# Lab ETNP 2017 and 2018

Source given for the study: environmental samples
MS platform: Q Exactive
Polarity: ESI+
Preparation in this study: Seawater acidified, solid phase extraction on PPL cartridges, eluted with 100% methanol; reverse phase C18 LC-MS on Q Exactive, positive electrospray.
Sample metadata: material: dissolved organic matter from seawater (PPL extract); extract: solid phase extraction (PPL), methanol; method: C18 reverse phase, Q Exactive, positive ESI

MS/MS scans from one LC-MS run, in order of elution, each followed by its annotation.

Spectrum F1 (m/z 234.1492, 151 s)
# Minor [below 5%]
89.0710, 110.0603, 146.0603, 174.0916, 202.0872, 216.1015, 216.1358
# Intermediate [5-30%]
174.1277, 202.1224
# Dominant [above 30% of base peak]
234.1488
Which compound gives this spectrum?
Composition C14H20NO2+; not identified further. Confidence 0.91.
Peak assignments: 234.1488 = precursor; 202.1224 = C13H16NO+; 174.1277 = C12H16N+; 174.0916 = C11H12NO+; 146.0603 = C9H8NO+; 110.0603 = C6H8NO+

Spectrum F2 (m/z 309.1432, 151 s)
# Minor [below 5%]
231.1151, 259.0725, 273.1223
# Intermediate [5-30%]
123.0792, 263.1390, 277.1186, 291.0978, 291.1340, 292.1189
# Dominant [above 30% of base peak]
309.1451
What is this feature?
Composition C15H21N2O5+; not identified further. Confidence 1.00.
Peak assignments: 309.1451 = precursor; 292.1189 = C15H18NO5+; 291.1340 = C15H19N2O4+; 277.1186 = C14H17N2O4+; 273.1223 = C15H17N2O3+; 263.1390 = C14H19N2O3+

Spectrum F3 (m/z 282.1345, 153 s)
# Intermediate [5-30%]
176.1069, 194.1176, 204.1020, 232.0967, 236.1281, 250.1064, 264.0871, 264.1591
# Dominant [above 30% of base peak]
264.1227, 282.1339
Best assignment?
Composition C14H20NO5+; not identified further. Confidence 1.00.
Peak assignments: 282.1339 = precursor; 264.1227 = C14H18NO4+; 250.1064 = C13H16NO4+; 236.1281 = C13H18NO3+; 232.0967 = C13H14NO3+; 204.1020 = C12H14NO2+; 194.1176 = C11H16NO2+; 176.1069 = C11H14NO+
